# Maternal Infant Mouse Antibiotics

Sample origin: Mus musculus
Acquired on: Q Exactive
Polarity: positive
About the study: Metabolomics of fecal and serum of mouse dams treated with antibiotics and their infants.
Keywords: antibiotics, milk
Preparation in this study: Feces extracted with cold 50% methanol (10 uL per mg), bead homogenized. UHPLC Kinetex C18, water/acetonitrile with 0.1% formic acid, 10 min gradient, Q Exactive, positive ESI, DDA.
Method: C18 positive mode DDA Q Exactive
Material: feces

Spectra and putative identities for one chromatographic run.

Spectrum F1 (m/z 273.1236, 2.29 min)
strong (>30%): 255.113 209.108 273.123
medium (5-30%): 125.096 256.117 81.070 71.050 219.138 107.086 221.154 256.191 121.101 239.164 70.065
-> Likely formula C15H16N2O3 ([M+H]+, ion C15H17N2O3+).
Assigned peaks: 273.123 = C15H17N2O3+ precursor | 255.113 = C15H15N2O2+ (H2O lost) | 209.108 = C14H13N2+ (CH2O2 + H2O lost) | 125.096 = C8H13O+ | 121.101 = C9H13+ | 107.086 = C8H11+ | 81.070 = C6H9+ | 71.050 = C4H7O+ | 70.065 = C4H8N+

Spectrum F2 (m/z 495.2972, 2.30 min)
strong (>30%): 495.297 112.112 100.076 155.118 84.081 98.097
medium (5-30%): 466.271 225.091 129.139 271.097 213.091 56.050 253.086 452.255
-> Likely formula C28H38N4O4 ([M+H]+, ion C28H39N4O4+).
Assigned peaks: 495.297 = C28H39N4O4+ precursor | 466.271 = C27H36N3O4+ (CH3N lost) | 452.255 = C26H34N3O4+ (C2H5N lost) | 271.097 = C16H15O4+ | 253.086 = C16H13O3+ | 225.091 = C15H13O2+ | 213.091 = C14H13O2+ | 155.118 = C8H15N2O+ | 129.139 = C7H17N2+ | 112.112 = C7H14N+ | 100.076 = C5H10NO+ | 98.097 = C6H12N+ | 84.081 = C5H10N+ | 56.050 = C3H6N+
Structure candidates for C28H38N4O4 [M+H]+, most likely first: O=C1CC2NCCCNCCCCN(CCCN1)C(=O)CCc1ccc(O)c(c1)Oc1ccc2cc1 (in silico), p=0.17 | O=C1CC2NCCCNCCCCN(CCCN1)C(=O)C(Cc1ccc(O)cc1)c1cc2ccc1O (in silico), p=0.03 | not listed, p=0.80

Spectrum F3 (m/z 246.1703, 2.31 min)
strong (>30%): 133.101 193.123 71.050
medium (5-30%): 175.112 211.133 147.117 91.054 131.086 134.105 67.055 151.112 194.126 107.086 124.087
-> Composition C12H24NO4+; not identified further.
Assigned peaks: 211.133 = C12H19O3+ (H2O + NH3 lost) | 193.123 = C12H17O2+ (2 H2O + NH3 lost) | 175.112 = C12H15O+ (H9NO3 lost) | 151.112 = C10H15O+ (C2H9NO3 lost) | 147.117 = C11H15+ (CH9NO4 lost) | 133.101 = C10H13+ | 131.086 = C10H11+ | 107.086 = C8H11+ | 91.054 = C7H7+ | 71.050 = C4H7O+ | 67.055 = C5H7+

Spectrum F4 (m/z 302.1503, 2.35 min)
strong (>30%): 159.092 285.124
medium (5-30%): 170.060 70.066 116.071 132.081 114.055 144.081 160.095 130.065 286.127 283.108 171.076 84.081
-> Formula C16H19N3O3, ion [M+H]+. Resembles trp-pro (NC(Cc1c[nH]c2ccccc12)C(=O)N1CCCC1C(=O)O) but not peak for peak; possibly an isomer.
Assigned peaks: 285.124 = C16H17N2O3+ (NH3 lost) | 170.060 = C11H8NO+ | 159.092 = C10H11N2+ | 144.081 = C10H10N+ | 132.081 = C9H10N+

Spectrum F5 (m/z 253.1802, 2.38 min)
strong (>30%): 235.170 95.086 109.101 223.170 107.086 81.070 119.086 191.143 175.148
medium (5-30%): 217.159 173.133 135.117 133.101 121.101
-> Composition C15H25O3+; not identified further.
Assigned peaks: 235.170 = C15H23O2+ (H2O lost) | 223.170 = C14H23O2+ (CH2O lost) | 217.159 = C15H21O+ (2 H2O lost) | 191.143 = C13H19O+ (C2H6O2 lost) | 175.148 = C13H19+ (C2H6O3 lost) | 173.133 = C13H17+ (C2H8O3 lost) | 135.117 = C10H15+ | 133.101 = C10H13+ | 121.101 = C9H13+ | 119.086 = C9H11+ | 109.101 = C8H13+ | 107.086 = C8H11+ | 95.086 = C7H11+ | 81.070 = C6H9+

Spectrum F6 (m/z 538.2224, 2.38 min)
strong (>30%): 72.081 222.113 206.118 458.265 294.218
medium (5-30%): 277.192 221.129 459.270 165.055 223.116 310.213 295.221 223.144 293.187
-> Likely formula C25H35N3O8S ([M+H]+, ion C25H36N3O8S+).
Assigned peaks: 458.265 = C25H36N3O5+ (SO3 lost) | 310.213 = C16H28N3O3+ | 294.218 = C16H28N3O2+ | 293.187 = C16H25N2O3+ | 277.192 = C16H25N2O2+ | 223.144 = C12H19N2O2+ | 222.113 = C12H16NO3+ | 221.129 = C12H17N2O2+ | 206.118 = C12H16NO2+ | 165.055 = C9H9O3+ | 72.081 = C4H10N+

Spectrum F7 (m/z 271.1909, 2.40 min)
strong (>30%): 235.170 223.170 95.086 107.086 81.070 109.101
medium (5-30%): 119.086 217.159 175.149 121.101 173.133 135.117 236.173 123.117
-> Likely formula C15H26O4 ([M+H]+, ion C15H27O4+).
Assigned peaks: 235.170 = C15H23O2+ (2 H2O lost) | 223.170 = C14H23O2+ (CH4O2 lost) | 217.159 = C15H21O+ (3 H2O lost) | 175.149 = C13H19+ (C2H8O4 lost) | 173.133 = C13H17+ (C2H10O4 lost) | 135.117 = C10H15+ | 123.117 = C9H15+ | 121.101 = C9H13+ | 119.086 = C9H11+ | 109.101 = C8H13+ | 107.086 = C8H11+ | 95.086 = C7H11+ | 81.070 = C6H9+
Structure candidates for C15H26O4 [M+H]+, most likely first: CC1CCC2C(C)(C)CC(C)(CO)C2(O)C1C(=O)O, p=0.05 | CC1(CO)C(O)CCC2(C)C1CCCC21OCCO1, p=0.05 | not listed, p=0.90

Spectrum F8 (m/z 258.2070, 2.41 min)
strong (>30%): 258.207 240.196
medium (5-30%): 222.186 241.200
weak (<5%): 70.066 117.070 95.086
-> Likely formula C14H27NO3 ([M+H]+, ion C14H28NO3+).
Assigned peaks: 258.207 = C14H28NO3+ precursor | 240.196 = C14H26NO2+ (H2O lost) | 222.186 = C14H24NO+ (2 H2O lost) | 70.066 = C4H8N+
Structure candidates for C14H27NO3 [M+H]+, most likely first: CC1NC(CCCCCCCC(=O)O)CCC1O, p=0.21 | not listed, p=0.79

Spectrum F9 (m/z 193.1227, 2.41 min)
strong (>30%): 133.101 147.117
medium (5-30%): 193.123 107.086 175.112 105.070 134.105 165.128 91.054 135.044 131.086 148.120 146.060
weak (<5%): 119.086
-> Composition C12H17O2+; not identified further.
Assigned peaks: 193.123 = C12H17O2+ precursor | 175.112 = C12H15O+ (H2O lost) | 165.128 = C11H17O+ (CO lost) | 147.117 = C11H15+ (CH2O2 lost) | 135.044 = C8H7O2+ (C4H10 lost) | 133.101 = C10H13+ (C2H4O2 lost) | 131.086 = C10H11+ (C2H6O2 lost) | 119.086 = C9H11+ (C3H6O2 lost) | 107.086 = C8H11+ (C4H6O2 lost) | 105.070 = C8H9+ (C4H8O2 lost) | 91.054 = C7H7+

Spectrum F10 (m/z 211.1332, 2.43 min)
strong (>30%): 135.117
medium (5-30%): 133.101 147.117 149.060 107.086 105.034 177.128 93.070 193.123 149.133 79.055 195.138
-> Composition C12H19O3+; not identified further.
Assigned peaks: 193.123 = C12H17O2+ (H2O lost) | 149.133 = C11H17+ (CH2O3 lost) | 149.060 = C9H9O2+ (C3H10O lost) | 147.117 = C11H15+ (CH2O2 + H2O lost) | 135.117 = C10H15+ (C2H4O3 lost) | 133.101 = C10H13+ (C2H6O3 lost) | 107.086 = C8H11+ | 105.034 = C7H5O+ | 93.070 = C7H9+ | 79.055 = C6H7+

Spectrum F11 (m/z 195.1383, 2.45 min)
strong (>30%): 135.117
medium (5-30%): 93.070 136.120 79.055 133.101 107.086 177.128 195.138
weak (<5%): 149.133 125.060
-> Composition C12H19O2+; not identified further.
Assigned peaks: 195.138 = C12H19O2+ precursor | 177.128 = C12H17O+ (H2O lost) | 149.133 = C11H17+ (CH2O2 lost) | 135.117 = C10H15+ (C2H4O2 lost) | 133.101 = C10H13+ (C2H6O2 lost) | 107.086 = C8H11+ (C4H8O2 lost) | 93.070 = C7H9+ | 79.055 = C6H7+

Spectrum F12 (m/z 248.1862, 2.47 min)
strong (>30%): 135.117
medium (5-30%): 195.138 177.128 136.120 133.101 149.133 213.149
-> Composition C12H26NO4+; not identified further.
Assigned peaks: 213.149 = C12H21O3+ (H2O + NH3 lost) | 195.138 = C12H19O2+ (2 H2O + NH3 lost) | 177.128 = C12H17O+ (H9NO3 lost) | 149.133 = C11H17+ (CH9NO4 lost) | 135.117 = C10H15+ | 133.101 = C10H13+

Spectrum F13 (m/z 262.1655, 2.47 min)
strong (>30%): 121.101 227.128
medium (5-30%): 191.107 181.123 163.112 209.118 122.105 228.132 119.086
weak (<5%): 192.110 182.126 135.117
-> Likely formula C12H20O5 ([M+NH4]+, ion C12H24NO5+).
Assigned peaks: 227.128 = C12H19O4+ (H2O + NH3 lost) | 209.118 = C12H17O3+ (2 H2O + NH3 lost) | 191.107 = C12H15O2+ (H9NO3 lost) | 181.123 = C11H17O2+ (CH7NO3 lost) | 163.112 = C11H15O+ (CH9NO4 lost) | 121.101 = C9H13+ | 119.086 = C9H11+

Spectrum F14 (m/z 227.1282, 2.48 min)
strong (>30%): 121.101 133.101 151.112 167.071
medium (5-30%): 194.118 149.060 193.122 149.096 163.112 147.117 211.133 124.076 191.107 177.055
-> Composition C12H19O4+; not identified further.
Assigned peaks: 191.107 = C12H15O2+ (2 H2O lost) | 167.071 = C9H11O3+ (C3H8O lost) | 163.112 = C11H15O+ (CH2O2 + H2O lost) | 151.112 = C10H15O+ (C2H4O3 lost) | 149.096 = C10H13O+ (C2H6O3 lost) | 149.060 = C9H9O2+ (C3H10O2 lost) | 147.117 = C11H15+ (CH4O4 lost) | 133.101 = C10H13+ (C2H6O4 lost) | 121.101 = C9H13+

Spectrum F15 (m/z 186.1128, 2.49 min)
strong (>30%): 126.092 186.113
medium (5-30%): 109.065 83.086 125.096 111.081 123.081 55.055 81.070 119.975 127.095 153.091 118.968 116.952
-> Likely formula C9H15NO3 ([M+H]+, ion C9H16NO3+).
Assigned peaks: 186.113 = C9H16NO3+ precursor | 126.092 = C7H12NO+ (C2H4O2 lost) | 125.096 = C8H13O+ (CH3NO2 lost) | 123.081 = C8H11O+ (CH5NO2 lost) | 111.081 = C7H11O+ (C2H5NO2 lost) | 109.065 = C7H9O+ (C2H7NO2 lost) | 83.086 = C6H11+ | 81.070 = C6H9+ | 55.055 = C4H7+

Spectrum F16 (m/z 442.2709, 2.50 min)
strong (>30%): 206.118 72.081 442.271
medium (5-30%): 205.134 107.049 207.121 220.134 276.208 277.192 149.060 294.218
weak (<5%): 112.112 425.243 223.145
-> Likely formula C25H35N3O4 ([M+H]+, ion C25H36N3O4+). Likely class: Phenols.
Assigned peaks: 442.271 = C25H36N3O4+ precursor | 294.218 = C16H28N3O2+ | 277.192 = C16H25N2O2+ | 276.208 = C16H26N3O+ | 220.134 = C13H18NO2+ | 206.118 = C12H16NO2+ | 205.134 = C12H17N2O+ | 149.060 = C9H9O2+ | 112.112 = C7H14N+ | 107.049 = C7H7O+ | 72.081 = C4H10N+
Structure candidates for C25H35N3O4 [M+H]+, most likely first: NCCCCN(CCCNC(=O)CCc1ccc(O)cc1)C(=O)CCc1ccc(O)cc1 (in silico), p=0.17 | O=C(CCc1ccc(O)cc1)NCCCCNCCCNC(=O)CCc1ccc(O)cc1 (in silico), p=0.03 | not listed, p=0.80

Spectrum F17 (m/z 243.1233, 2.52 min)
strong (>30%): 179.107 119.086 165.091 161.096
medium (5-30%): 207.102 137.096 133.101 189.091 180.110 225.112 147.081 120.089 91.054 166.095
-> Composition C12H19O5+; not identified further.
Assigned peaks: 225.112 = C12H17O4+ (H2O lost) | 207.102 = C12H15O3+ (2 H2O lost) | 189.091 = C12H13O2+ (3 H2O lost) | 179.107 = C11H15O2+ (CH2O2 + H2O lost) | 165.091 = C10H13O2+ (C2H6O3 lost) | 161.096 = C11H13O+ (CH6O4 lost) | 147.081 = C10H11O+ (C2H8O4 lost) | 137.096 = C9H13O+ | 133.101 = C10H13+ | 119.086 = C9H11+ | 91.054 = C7H7+

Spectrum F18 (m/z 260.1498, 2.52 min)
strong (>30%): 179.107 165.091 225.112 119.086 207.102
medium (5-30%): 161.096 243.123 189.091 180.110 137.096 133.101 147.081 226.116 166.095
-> Likely formula C12H18O5 ([M+NH4]+, ion C12H22NO5+).
Assigned peaks: 243.123 = C12H19O5+ (NH3 lost) | 225.112 = C12H17O4+ (H2O + NH3 lost) | 207.102 = C12H15O3+ (2 H2O + NH3 lost) | 189.091 = C12H13O2+ (H9NO3 lost) | 179.107 = C11H15O2+ (CH7NO3 lost) | 165.091 = C10H13O2+ (C2H9NO3 lost) | 161.096 = C11H13O+ (CH9NO4 lost) | 147.081 = C10H11O+ | 137.096 = C9H13O+ | 133.101 = C10H13+ | 119.086 = C9H11+

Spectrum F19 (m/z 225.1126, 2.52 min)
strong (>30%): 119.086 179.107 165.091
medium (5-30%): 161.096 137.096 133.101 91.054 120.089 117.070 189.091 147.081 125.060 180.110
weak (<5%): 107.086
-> Composition C12H17O4+; not identified further.
Assigned peaks: 189.091 = C12H13O2+ (2 H2O lost) | 179.107 = C11H15O2+ (CH2O2 lost) | 165.091 = C10H13O2+ (C2H4O2 lost) | 161.096 = C11H13O+ (CH2O2 + H2O lost) | 147.081 = C10H11O+ (C2H6O3 lost) | 137.096 = C9H13O+ (C3H4O3 lost) | 133.101 = C10H13+ (C2H4O4 lost) | 125.060 = C7H9O2+ | 119.086 = C9H11+ | 117.070 = C9H9+ | 91.054 = C7H7+

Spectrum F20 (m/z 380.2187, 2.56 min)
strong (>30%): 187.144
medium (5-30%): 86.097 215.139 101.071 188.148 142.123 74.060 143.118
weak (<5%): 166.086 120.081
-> Likely formula C19H29N3O5 ([M+H]+, ion C19H30N3O5+).
Assigned peaks: 215.139 = C10H19N2O3+ | 187.144 = C9H19N2O2+ | 143.118 = C7H15N2O+ | 142.123 = C8H16NO+ | 101.071 = C4H9N2O+ | 86.097 = C5H12N+ | 74.060 = C3H8NO+
Structure candidates for C19H29N3O5 [M+H]+, most likely first: Thr-Ile-Phe, CCC(C)C(NC(=O)C(N)C(C)O)C(=O)NC(Cc1ccccc1)C(=O)O, p=0.44 | Thr-Leu-Phe, CC(C)CC(NC(=O)C(N)C(C)O)C(=O)NC(Cc1ccccc1)C(=O)O, p=0.07 | not listed, p=0.49

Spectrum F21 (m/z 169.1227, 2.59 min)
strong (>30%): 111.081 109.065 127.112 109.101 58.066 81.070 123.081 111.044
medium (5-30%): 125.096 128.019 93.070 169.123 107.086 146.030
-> Likely formula C10H16O2 ([M+H]+, ion C10H17O2+).
Assigned peaks: 169.123 = C10H17O2+ precursor | 127.112 = C8H15O+ (C2H2O lost) | 125.096 = C8H13O+ (C2H4O lost) | 123.081 = C8H11O+ (C2H6O lost) | 111.081 = C7H11O+ (C3H6O lost) | 111.044 = C6H7O2+ (C4H10 lost) | 109.101 = C8H13+ (C2H4O2 lost) | 109.065 = C7H9O+ (C3H8O lost) | 107.086 = C8H11+ (C2H6O2 lost) | 93.070 = C7H9+ (C3H8O2 lost) | 81.070 = C6H9+ (C4H8O2 lost)

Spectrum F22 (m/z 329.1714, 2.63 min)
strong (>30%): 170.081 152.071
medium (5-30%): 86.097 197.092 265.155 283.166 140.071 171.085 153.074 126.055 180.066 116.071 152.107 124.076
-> Composition C15H25N2O6+; not identified further.
Assigned peaks: 283.166 = C14H23N2O4+ (CH2O2 lost) | 265.155 = C14H21N2O3+ (CH2O2 + H2O lost) | 197.092 = C9H13N2O3+ | 180.066 = C9H10NO3+ | 170.081 = C8H12NO3+ | 152.107 = C9H14NO+ | 152.071 = C8H10NO2+ | 140.071 = C7H10NO2+ | 126.055 = C6H8NO2+ | 124.076 = C7H10NO+ | 116.071 = C5H10NO2+ | 86.097 = C5H12N+

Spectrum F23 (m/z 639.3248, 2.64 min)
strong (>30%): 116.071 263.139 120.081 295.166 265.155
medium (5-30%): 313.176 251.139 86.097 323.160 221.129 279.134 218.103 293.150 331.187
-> Likely formula C30H46N4O11 ([M+H]+, ion C30H47N4O11+).
Assigned peaks: 331.187 = C15H27N2O6+ | 323.160 = C16H23N2O5+ | 313.176 = C15H25N2O5+ | 295.166 = C15H23N2O4+ | 293.150 = C15H21N2O4+ | 279.134 = C14H19N2O4+ | 265.155 = C14H21N2O3+ | 263.139 = C14H19N2O3+ | 251.139 = C13H19N2O3+ | 221.129 = C12H17N2O2+ | 218.103 = C9H16NO5+ | 120.081 = C8H10N+ | 116.071 = C5H10NO2+ | 86.097 = C5H12N+
Structure candidates for C30H46N4O11 [M+H]+, most likely first: CC(C)CC(NC(=O)C(NCC(=O)C(O)C(O)C(O)CO)C(C)O)C(=O)NC(Cc1ccccc1)C(=O)N1CCCC1C(=O)O (in silico), p=0.07 | CCC(C)C(NC(=O)C(NCC(=O)C(O)C(O)C(O)CO)C(C)O)C(=O)NC(Cc1ccccc1)C(=O)N1CCCC1C(=O)O (in silico), p=0.07 | not listed, p=0.86

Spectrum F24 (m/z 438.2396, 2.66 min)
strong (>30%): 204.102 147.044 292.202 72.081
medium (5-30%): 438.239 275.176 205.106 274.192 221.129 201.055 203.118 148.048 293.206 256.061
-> Formula C25H31N3O4, ion [M+H]+. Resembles Dicoumaroyl Spermidine (O=C(C=Cc1ccc(O)cc1)NCCCCNCCCNC(=O)C=Cc1ccc(O)cc1) but not peak for peak; possibly an isomer.
Assigned peaks: 438.239 = C25H32N3O4+ precursor | 292.202 = C16H26N3O2+ | 275.176 = C16H23N2O2+ | 274.192 = C16H24N3O+ | 221.129 = C12H17N2O2+ | 204.102 = C12H14NO2+ | 203.118 = C12H15N2O+ | 147.044 = C9H7O2+ | 72.081 = C4H10N+

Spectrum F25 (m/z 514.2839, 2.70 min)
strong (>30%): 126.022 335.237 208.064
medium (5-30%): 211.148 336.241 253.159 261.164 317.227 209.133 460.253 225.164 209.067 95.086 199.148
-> Composition C26H44NO7S+; not identified further. Likely class: Steroids and steroid derivatives.
Assigned peaks: 460.253 = C26H38NO4S+ (3 H2O lost) | 335.237 = C24H31O+ | 317.227 = C24H29+ | 261.164 = C20H21+ | 253.159 = C18H21O+ | 225.164 = C17H21+ | 211.148 = C16H19+ | 209.133 = C16H17+ | 208.064 = C7H14NO4S+ | 199.148 = C15H19+ | 126.022 = C2H8NO3S+ | 95.086 = C7H11+

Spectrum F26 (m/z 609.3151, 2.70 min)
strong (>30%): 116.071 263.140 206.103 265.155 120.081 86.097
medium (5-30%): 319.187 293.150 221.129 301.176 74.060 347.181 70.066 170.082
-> Likely formula C29H44N4O10 ([M+H]+, ion C29H45N4O10+). Likely class: Carboxylic acids and derivatives.
Assigned peaks: 347.181 = C15H27N2O7+ | 319.187 = C14H27N2O6+ | 301.176 = C14H25N2O5+ | 293.150 = C15H21N2O4+ | 265.155 = C14H21N2O3+ | 263.140 = C14H19N2O3+ | 221.129 = C12H17N2O2+ | 206.103 = C8H16NO5+ | 170.082 = C8H12NO3+ | 120.081 = C8H10N+ | 116.071 = C5H10NO2+ | 86.097 = C5H12N+ | 74.060 = C3H8NO+ | 70.066 = C4H8N+

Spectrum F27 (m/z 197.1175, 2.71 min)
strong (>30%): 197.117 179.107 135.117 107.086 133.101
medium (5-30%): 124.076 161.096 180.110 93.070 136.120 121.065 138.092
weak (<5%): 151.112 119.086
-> Level 2: Loliolide | C11H16O3 | [M+H]+ | CC1(C)CC(O)CC2(C)OC(=O)C=C12.
Assigned peaks: 197.117 = C11H17O3+ precursor | 179.107 = C11H15O2+ (H2O lost) | 161.096 = C11H13O+ (2 H2O lost) | 151.112 = C10H15O+ (CH2O2 lost) | 135.117 = C10H15+ (CH2O3 lost) | 133.101 = C10H13+ (CH2O2 + H2O lost) | 121.065 = C8H9O+ (C3H8O2 lost) | 119.086 = C9H11+ (C2H6O3 lost) | 107.086 = C8H11+ (C3H6O3 lost) | 93.070 = C7H9+

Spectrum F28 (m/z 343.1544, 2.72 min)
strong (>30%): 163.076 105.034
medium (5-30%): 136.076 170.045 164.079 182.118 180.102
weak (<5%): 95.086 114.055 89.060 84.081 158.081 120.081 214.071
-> Composition C20H23O5+; not identified further. Likely class: Benzene and substituted derivatives.
Assigned peaks: 163.076 = C10H11O2+ | 105.034 = C7H5O+ | 95.086 = C7H11+
Structure candidates for C20H22O5 [M+H]+, most likely first: Di(propylene glycol) dibenzoate, CC(COCC(C)OC(=O)c1ccccc1)OC(=O)c1ccccc1, p=0.30 | 2-(2-benzoyloxypropoxy)propyl benzoate, CC(COC(=O)c1ccccc1)OCC(C)OC(=O)c1ccccc1, p=0.22 | 3-(3-benzoyloxypropoxy)propyl benzoate, O=C(OCCCOCCCOC(=O)c1ccccc1)c1ccccc1, p=0.12 | 2-(1-benzoyloxypropan-2-yloxy)propyl benzoate, CC(COC(=O)c1ccccc1)OC(C)COC(=O)c1ccccc1, p=0.06 | not listed, p=0.30

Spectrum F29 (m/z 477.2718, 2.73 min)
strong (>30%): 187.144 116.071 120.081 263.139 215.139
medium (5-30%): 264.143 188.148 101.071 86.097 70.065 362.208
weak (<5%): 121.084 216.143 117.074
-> Likely formula C24H36N4O6 ([M+H]+, ion C24H37N4O6+).
Assigned peaks: 362.208 = C19H28N3O4+ | 263.139 = C14H19N2O3+ | 215.139 = C10H19N2O3+ | 187.144 = C9H19N2O2+ | 120.081 = C8H10N+ | 116.071 = C5H10NO2+ | 101.071 = C4H9N2O+ | 86.097 = C5H12N+ | 70.065 = C4H8N+
Structure candidates for C24H36N4O6 [M+H]+, most likely first: CCC(C)C(NC(=O)C(N)C(C)O)C(=O)NC(Cc1ccccc1)C(=O)N1CCCC1C(=O)O (in silico), p=0.19 | CC(C)CC(NC(=O)C(N)C(C)O)C(=O)NC(Cc1ccccc1)C(=O)N1CCCC1C(=O)O (in silico), p=0.03 | not listed, p=0.78

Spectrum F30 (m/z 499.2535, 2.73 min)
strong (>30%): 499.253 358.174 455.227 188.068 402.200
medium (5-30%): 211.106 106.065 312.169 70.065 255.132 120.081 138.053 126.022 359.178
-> Likely formula C24H36N4O6 ([M+Na]+, ion C24H36N4NaO6+).
Assigned peaks: 499.253 = C24H36N4NaO6+ precursor | 455.227 = C22H32N4NaO5+ (C2H4O lost) | 402.200 = C19H29N3NaO5+ (C5H7NO lost) | 358.174 = C17H25N3NaO4+ | 312.169 = C16H23N3NaO2+ | 255.132 = C10H20N2NaO4+ | 211.106 = C8H16N2NaO3+ | 188.068 = C9H11NNaO2+ | 138.053 = C5H9NNaO2+ | 120.081 = C8H10N+ | 106.065 = C7H8N+ | 70.065 = C4H8N+
Structure candidates for C24H36N4O6 [M+Na]+, most likely first: CCC(C)C(NC(=O)C(N)C(C)O)C(=O)NC(Cc1ccccc1)C(=O)N1CCCC1C(=O)O (in silico), p=0.09 | CC(C)CC(NC(=O)C(N)C(C)O)C(=O)NC(Cc1ccccc1)C(=O)N1CCCC1C(=O)O (in silico), p=0.05 | not listed, p=0.86

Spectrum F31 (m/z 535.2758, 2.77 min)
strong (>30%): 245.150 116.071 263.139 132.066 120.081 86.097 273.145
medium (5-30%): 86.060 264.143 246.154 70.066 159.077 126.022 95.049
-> Likely formula C26H38N4O8 ([M+H]+, ion C26H39N4O8+).
Assigned peaks: 273.145 = C12H21N2O5+ | 263.139 = C14H19N2O3+ | 245.150 = C11H21N2O4+ | 159.077 = C6H11N2O3+ | 132.066 = C5H10NO3+ | 120.081 = C8H10N+ | 116.071 = C5H10NO2+ | 95.049 = C6H7O+ | 86.097 = C5H12N+ | 86.060 = C4H8NO+ | 70.066 = C4H8N+

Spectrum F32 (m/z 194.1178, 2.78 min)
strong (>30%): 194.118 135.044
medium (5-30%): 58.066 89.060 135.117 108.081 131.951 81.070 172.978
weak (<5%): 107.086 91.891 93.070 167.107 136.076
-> Composition C11H16NO2+; not identified further.
Assigned peaks: 194.118 = C11H16NO2+ precursor | 167.107 = C10H15O2+ (HCN lost) | 136.076 = C8H10NO+ (C3H6O lost) | 135.117 = C10H15+ (CHNO2 lost) | 135.044 = C8H7O2+ (C3H9N lost) | 108.081 = C7H10N+ (C4H6O2 lost) | 107.086 = C8H11+ (C3H5NO2 lost) | 93.070 = C7H9+ | 81.070 = C6H9+ | 58.066 = C3H8N+

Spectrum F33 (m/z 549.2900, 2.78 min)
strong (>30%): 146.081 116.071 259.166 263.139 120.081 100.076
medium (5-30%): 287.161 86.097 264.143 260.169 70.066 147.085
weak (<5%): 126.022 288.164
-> Composition C27H41N4O8+; not identified further. Likely class: Carboxylic acids and derivatives.
Assigned peaks: 287.161 = C13H23N2O5+ | 263.139 = C14H19N2O3+ | 259.166 = C12H23N2O4+ | 146.081 = C6H12NO3+ | 120.081 = C8H10N+ | 116.071 = C5H10NO2+ | 100.076 = C5H10NO+ | 86.097 = C5H12N+ | 70.066 = C4H8N+
